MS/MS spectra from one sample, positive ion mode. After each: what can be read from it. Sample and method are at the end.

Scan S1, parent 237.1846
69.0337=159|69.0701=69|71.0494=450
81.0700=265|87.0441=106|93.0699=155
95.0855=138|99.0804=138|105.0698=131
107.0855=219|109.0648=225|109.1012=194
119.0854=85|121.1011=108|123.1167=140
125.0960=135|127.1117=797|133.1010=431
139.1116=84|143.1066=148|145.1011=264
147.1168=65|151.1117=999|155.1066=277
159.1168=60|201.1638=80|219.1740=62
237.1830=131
The ion is C15H25O2+. Confidence 1.00. Elutes at 3.6 min.
Assigned peaks: 237.1830: precursor; 219.1740: C15H23O+; 201.1638: C15H21+; 159.1168: C12H15+; 155.1066: C9H15O2+; 151.1117: C10H15O+; 147.1168: C11H15+; 143.1066: C8H15O2+; 139.1116: C9H15O+; 133.1010: C10H13+; 127.1117: C8H15O+; 125.0960: C8H13O+; 123.1167: C9H15+; 121.1011: C9H13+; 119.0854: C9H11+; 109.1012: C8H13+; 109.0648: C7H9O+; 107.0855: C8H11+; 105.0698: C8H9+; 99.0804: C6H11O+; 95.0855: C7H11+; 93.0699: C7H9+; 87.0441: C4H7O2+; 81.0700: C6H9+; 71.0494: C4H7O+; 69.0701: C5H9+; 69.0337: C4H5O+

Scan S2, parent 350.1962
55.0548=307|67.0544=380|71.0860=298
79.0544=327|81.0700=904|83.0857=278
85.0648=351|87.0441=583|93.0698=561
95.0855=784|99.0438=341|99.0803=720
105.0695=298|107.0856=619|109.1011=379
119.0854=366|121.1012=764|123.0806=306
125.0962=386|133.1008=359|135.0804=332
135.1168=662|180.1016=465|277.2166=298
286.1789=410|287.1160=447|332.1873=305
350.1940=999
The ion is C19H28NO5+. Confidence 0.90. Elutes at 3.5 min.
Assigned peaks: 350.1940: precursor; 332.1873: C19H26NO4+; 286.1789: C18H24NO2+; 180.1016: C10H14NO2+; 135.1168: C10H15+; 135.0804: C9H11O+; 133.1008: C10H13+; 125.0962: C8H13O+; 123.0806: C8H11O+; 121.1012: C9H13+; 119.0854: C9H11+; 109.1011: C8H13+; 107.0856: C8H11+; 105.0695: C8H9+; 99.0803: C6H11O+; 99.0438: C5H7O2+; 95.0855: C7H11+; 93.0698: C7H9+; 87.0441: C4H7O2+; 85.0648: C5H9O+; 83.0857: C6H11+; 81.0700: C6H9+; 79.0544: C6H7+; 71.0860: C5H11+; 67.0544: C5H7+; 55.0548: C4H7+

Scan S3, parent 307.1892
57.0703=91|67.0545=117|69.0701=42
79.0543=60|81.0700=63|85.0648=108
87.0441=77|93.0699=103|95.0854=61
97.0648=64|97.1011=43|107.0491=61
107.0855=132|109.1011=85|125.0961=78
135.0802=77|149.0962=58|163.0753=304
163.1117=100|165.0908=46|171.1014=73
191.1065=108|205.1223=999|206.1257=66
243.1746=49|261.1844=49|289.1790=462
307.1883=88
The ion is C18H27O4+. Confidence 1.00. Elutes at 3.5 min.
Assigned peaks: 307.1883: precursor; 289.1790: C18H25O3+; 261.1844: C17H25O2+; 243.1746: C17H23O+; 205.1223: C13H17O2+; 191.1065: C12H15O2+; 171.1014: C9H15O3+; 165.0908: C10H13O2+; 163.1117: C11H15O+; 163.0753: C10H11O2+; 149.0962: C10H13O+; 135.0802: C9H11O+; 125.0961: C8H13O+; 109.1011: C8H13+; 107.0855: C8H11+; 107.0491: C7H7O+; 97.1011: C7H13+; 97.0648: C6H9O+; 95.0854: C7H11+; 93.0699: C7H9+; 87.0441: C4H7O2+; 85.0648: C5H9O+; 81.0700: C6H9+; 79.0543: C6H7+; 69.0701: C5H9+; 67.0545: C5H7+; 57.0703: C4H9+

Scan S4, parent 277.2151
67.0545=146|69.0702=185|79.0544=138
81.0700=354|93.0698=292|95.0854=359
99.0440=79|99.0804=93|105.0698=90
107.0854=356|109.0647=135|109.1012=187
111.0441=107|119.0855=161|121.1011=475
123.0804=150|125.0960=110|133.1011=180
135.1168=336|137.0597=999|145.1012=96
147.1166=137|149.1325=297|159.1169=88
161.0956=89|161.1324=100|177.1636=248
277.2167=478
The ion is C18H29O2+. Class: Fatty Acyls. Confidence 1.00. Elutes at 3.5 min.
Assigned peaks: 277.2167: precursor; 177.1636: C13H21+; 161.1324: C12H17+; 161.0956: C11H13O+; 159.1169: C12H15+; 149.1325: C11H17+; 147.1166: C11H15+; 145.1012: C11H13+; 137.0597: C8H9O2+; 135.1168: C10H15+; 133.1011: C10H13+; 125.0960: C8H13O+; 123.0804: C8H11O+; 121.1011: C9H13+; 119.0855: C9H11+; 111.0441: C6H7O2+; 109.1012: C8H13+; 109.0647: C7H9O+; 107.0854: C8H11+; 105.0698: C8H9+; 99.0804: C6H11O+; 99.0440: C5H7O2+; 95.0854: C7H11+; 93.0698: C7H9+; 81.0700: C6H9+; 79.0544: C6H7+; 69.0702: C5H9+; 67.0545: C5H7+

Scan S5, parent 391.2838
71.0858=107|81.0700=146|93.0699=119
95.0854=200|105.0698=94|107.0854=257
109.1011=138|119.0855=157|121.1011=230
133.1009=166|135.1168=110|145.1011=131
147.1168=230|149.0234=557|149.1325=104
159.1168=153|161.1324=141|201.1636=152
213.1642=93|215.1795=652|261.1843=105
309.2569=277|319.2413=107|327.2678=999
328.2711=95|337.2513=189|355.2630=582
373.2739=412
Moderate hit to 12-Ketolithocholic acid, C1(O)CCC2(C)C(CCC3C2CC(=O)C2(C)C(C(C)CCC(=O)O)CCC32)C1; C24H38O4 as [M+H]+. The formula is firmer than the structure. Elutes at 3.6 min.
Assigned peaks: 373.2739: C24H37O3+; 355.2630: C24H35O2+; 337.2513: C24H33O+; 327.2678: C23H35O+; 319.2413: C24H31+; 309.2569: C23H33+; 261.1843: C17H25O2+; 215.1795: C16H23+; 213.1642: C16H21+; 201.1636: C15H21+; 161.1324: C12H17+; 159.1168: C12H15+; 149.1325: C11H17+; 147.1168: C11H15+; 145.1011: C11H13+; 135.1168: C10H15+; 133.1009: C10H13+; 121.1011: C9H13+; 119.0855: C9H11+; 109.1011: C8H13+; 107.0854: C8H11+; 105.0698: C8H9+; 95.0854: C7H11+

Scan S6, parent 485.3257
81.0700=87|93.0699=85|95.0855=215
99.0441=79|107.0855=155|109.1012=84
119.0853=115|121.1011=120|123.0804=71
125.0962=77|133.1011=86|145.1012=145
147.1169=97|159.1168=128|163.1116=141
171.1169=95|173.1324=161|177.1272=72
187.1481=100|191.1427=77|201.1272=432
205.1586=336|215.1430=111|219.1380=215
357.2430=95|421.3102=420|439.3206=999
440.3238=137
The ion is C30H45O5+. Confidence 1.00. Elutes at 3.5 min.
Assigned peaks: 439.3206: C29H43O3+; 421.3102: C29H41O2+; 357.2430: C23H33O3+; 219.1380: C14H19O2+; 215.1430: C15H19O+; 205.1586: C14H21O+; 201.1272: C14H17O+; 191.1427: C13H19O+; 187.1481: C14H19+; 177.1272: C12H17O+; 173.1324: C13H17+; 171.1169: C13H15+; 163.1116: C11H15O+; 159.1168: C12H15+; 147.1169: C11H15+; 145.1012: C11H13+; 133.1011: C10H13+; 125.0962: C8H13O+; 123.0804: C8H11O+; 121.1011: C9H13+; 119.0853: C9H11+; 109.1012: C8H13+; 107.0855: C8H11+; 99.0441: C5H7O2+; 95.0855: C7H11+; 93.0699: C7H9+; 81.0700: C6H9+

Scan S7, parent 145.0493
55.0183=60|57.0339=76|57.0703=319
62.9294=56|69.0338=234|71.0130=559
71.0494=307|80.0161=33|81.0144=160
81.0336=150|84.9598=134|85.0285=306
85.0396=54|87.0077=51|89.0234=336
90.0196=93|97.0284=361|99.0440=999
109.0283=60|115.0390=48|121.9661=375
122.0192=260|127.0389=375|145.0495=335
The ion is C6H9O4+. Confidence 0.99. Elutes at 3.6 min.
Assigned peaks: 145.0495: precursor; 127.0389: C6H7O3+; 115.0390: C5H7O3+; 109.0283: C6H5O2+; 99.0440: C5H7O2+; 97.0284: C5H5O2+; 89.0234: C3H5O3+; 87.0077: C3H3O3+; 85.0285: C4H5O2+; 81.0336: C5H5O+; 71.0494: C4H7O+; 71.0130: C3H3O2+; 69.0338: C4H5O+; 57.0703: C4H9+; 57.0339: C3H5O+; 55.0183: C3H3O+

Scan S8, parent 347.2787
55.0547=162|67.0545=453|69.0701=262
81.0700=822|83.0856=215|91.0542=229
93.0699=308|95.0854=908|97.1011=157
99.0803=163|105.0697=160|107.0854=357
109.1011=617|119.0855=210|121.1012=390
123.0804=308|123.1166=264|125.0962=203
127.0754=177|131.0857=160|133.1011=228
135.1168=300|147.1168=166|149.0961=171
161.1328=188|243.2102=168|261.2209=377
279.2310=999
Likely formula C19H38O5 ([M+H]+, ion C19H39O5+). Confidence 0.96. Elutes at 3.5 min.
Possible structures for C19H38O5 [M+H]+ (probability): methyl 9,10,18-trihydroxyoctadecanoate, COC(=O)CCCCCCCC(O)C(O)CCCCCCCCO 0.04; 9,18-dihydroxy-10-methoxyoctadecanoic acid, COC(CCCCCCCCO)C(O)CCCCCCCC(=O)O 0.04; 10,18-dihydroxy-9-methoxyoctadecanoic acid, COC(CCCCCCCC(=O)O)C(O)CCCCCCCCO 0.04; something else 0.88
Assigned peaks: 279.2310: C18H31O2+; 261.2209: C18H29O+; 243.2102: C18H27+; 161.1328: C12H17+; 149.0961: C10H13O+; 147.1168: C11H15+; 135.1168: C10H15+; 133.1011: C10H13+; 131.0857: C10H11+; 127.0754: C7H11O2+; 125.0962: C8H13O+; 123.1166: C9H15+; 123.0804: C8H11O+; 121.1012: C9H13+; 119.0855: C9H11+; 109.1011: C8H13+; 107.0854: C8H11+; 105.0697: C8H9+; 99.0803: C6H11O+; 97.1011: C7H13+; 95.0854: C7H11+; 93.0699: C7H9+; 91.0542: C7H7+; 83.0856: C6H11+; 81.0700: C6H9+; 69.0701: C5H9+; 67.0545: C5H7+; 55.0547: C4H7+

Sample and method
Source given for the study: environmental samples
Acquired on: Q Exactive
Preparation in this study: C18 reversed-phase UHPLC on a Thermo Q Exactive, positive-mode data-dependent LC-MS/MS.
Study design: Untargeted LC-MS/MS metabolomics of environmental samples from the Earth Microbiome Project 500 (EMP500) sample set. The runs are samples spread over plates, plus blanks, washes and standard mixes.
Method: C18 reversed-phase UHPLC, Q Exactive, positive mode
Data set: EMP 500 Metabolomics
MassIVE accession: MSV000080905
